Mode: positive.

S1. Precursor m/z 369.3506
≤ 5 %: 81.071	95.084	97.102 [C7H13+]	105.072	109.101 [C8H13+]	112.119	119.084	121.100 [C9H13+]	133.099	135.118 [C10H15+]	145.099	148.122	163.151	203.180 [C15H23+]	217.196 [C16H25+]	229.200	247.235	273.257 [C20H33+ (C7H12 lost)] | 5–30 %: 123.117 [C9H15+]	137.131	147.117 [C11H15+]	149.132 [C11H17+]	161.132 [C12H17+]	175.148 [C13H19+]	189.164 [C14H21+]	215.178 [C16H23+]	243.212 [C18H27+] | > 30 %: 369.353 [precursor]
What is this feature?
Ion formula C27H45+; adduct and structure open. Likely class: Steroids and steroid derivatives. Confidence 0.93. Eluted at 796 s.

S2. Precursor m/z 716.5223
≤ 5 %: 164.008	184.074	237.225	311.252	576.439	714.543 | 5–30 %: 121.100 [C9H13+]	149.131	265.254 [C18H33O+]	577.510 | > 30 %: 575.503 [C37H67O4+]	576.502	716.523 [precursor]
What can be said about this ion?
PE 34:2, C39H74NO8P, [M+H]+; phosphatidylethanolamine by its class-specific fragments. Eluted at 797 s.

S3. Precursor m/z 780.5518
≤ 5 %: 124.998	637.504	778.094 | 5–30 %: 185.076	386.279 [C21H41NO3P+]	387.277	693.993	776.549	777.549	778.542 | > 30 %: 184.073 [C5H15NO4P+]	780.556 [precursor]
Which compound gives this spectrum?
phosphatidylcholine; PC 36:5; C44H78NO8P; [M+H]+. Only the total of carbons and double bonds is known. Eluted at 799 s.

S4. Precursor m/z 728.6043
≤ 5 %: 266.276	284.295 [C18H38NO+]	530.530 [C36H68NO+]	531.536	532.549	685.446	712.599	726.496	728.602 [precursor] | 5–30 %: 252.268 [C17H34N+]	265.271	282.281 [C18H36NO+]	548.541 [C36H70NO2+]	549.544	566.553 [C36H72NO3+]	711.600 | > 30 %: 184.073	264.269 [C18H34N+]	710.594 [C42H80NO7+ (H2O lost)]
What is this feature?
Level 3: HexCer 18:1;O2/18:0 | C42H81NO8 | [M+H]+. Eluted at 803 s.

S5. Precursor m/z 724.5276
≤ 5 %: 81.069 [C6H9+]	87.044 [C4H7O2+]	93.069 [C7H9+]	97.065	131.085 [C10H11+]	133.100	146.980	161.131 [C12H17+]	203.179 [C15H23+]	313.279	330.279	363.284	543.443 [C35H59O4+]	706.515 | 5–30 %: 119.085 [C9H11+]	184.070	266.284 [C18H36N+]	279.271	362.277	365.262	484.277	583.507 [C39H67O3+]	584.513 [C35H71NO3P+]	685.436	686.430 | > 30 %: 361.273 [C23H37O3+]	364.259 [C18H39NO4P+]	724.527 [precursor]
What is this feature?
Ion formula C41H75NO7P+; adduct and structure open. Likely class: Glycerophospholipids. Confidence 0.99. Eluted at 814 s.

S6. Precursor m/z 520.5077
≤ 5 %: 256.267	517.267 | 5–30 %: 252.267 [C17H34N+]	265.271	282.279 [C18H36NO+]	502.501 [C34H64NO+ (H2O lost)]	517.332 | > 30 %: 264.270 [C18H34N+]	520.507 [precursor]
Identity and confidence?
Ion formula C34H66NO2+; adduct and structure open. Likely class: Sphingolipids. Confidence 1.00. Eluted at 833 s.

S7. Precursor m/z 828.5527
≤ 5 %: 184.049	186.111	684.447	763.837	815.298	825.585	825.760	826.731	826.775 | 5–30 %: 86.095	133.101 [C10H13+]	146.983 [C2H5NaO4P+]	175.144	381.251 [C20H39NaO3P+]	513.244	623.502	646.479	647.483	768.467	768.504	770.478 [C42H70NNaO8P+ (C4H10 lost)]	771.475	826.076	826.445 | > 30 %: 184.073	645.483	769.478 [C43H71NaO8P+ (C3H9N lost)]	828.555 [precursor]
Best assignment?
Ion formula C46H80NNaO8P+; adduct and structure open. This ion alone may not settle the call. Confidence 0.95. Eluted at 850 s.

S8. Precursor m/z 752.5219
≤ 5 %: 131.083	330.286	390.282	548.475	610.524	748.526	749.762 | 5–30 %: 121.101 [C9H13+]	146.985 [C4H4O4P+]	178.135	185.076	361.274 [C23H37O3+]	364.264 [C25H34NO+]	387.289	388.294 [C19H44NNaO3P+]	547.471	569.456	570.468	609.528	611.542	612.538	693.454	694.446 [C36H66NNaO8P+ (C4H10 lost)]	749.527	750.430	750.548 | > 30 %: 184.074	752.519 [precursor]
Identity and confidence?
Ion formula C40H76NNaO8P+; adduct and structure open. Likely class: Glycerophospholipids. This ion alone may not settle the call. Confidence 0.97. Eluted at 874 s.

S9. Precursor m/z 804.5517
≤ 5 %: 185.075	313.276	489.236 [C25H39NaO6P+]	623.491	747.482 | 5–30 %: 86.096 [C5H12N+]	146.981 [C2H5NaO4P+]	599.503	622.489	745.480 [C41H71NaO8P+ (C3H9N lost)]	746.480 [C41H72NaO8P+•] | > 30 %: 184.074	621.486	804.552
Annotation?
Ion formula C44H80NNaO8P+; adduct and structure open. Likely class: Glycerophospholipids. Confidence 0.98. Eluted at 877 s.

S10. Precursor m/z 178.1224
≤ 5 %: 90.977	91.055 [C7H7+ (C4H9NO lost)]	96.082 [C6H10N+ (C5H6O lost)]	97.079	108.085	119.007	120.044 [C7H6NO+ (C4H10 lost)]	120.056	121.064 [C8H9O+ (C3H7N lost)]	135.107	138.088	148.085	161.111	162.106 | 5–30 %: 119.049 [C8H7O+ (C3H9N lost)] | > 30 %: 178.123 [precursor]
Which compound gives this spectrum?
Ion formula C11H16NO+; adduct and structure open. Confidence 0.99. Eluted at 878 s.

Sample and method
MS platform: maXis
Run type: pooled QC
Title: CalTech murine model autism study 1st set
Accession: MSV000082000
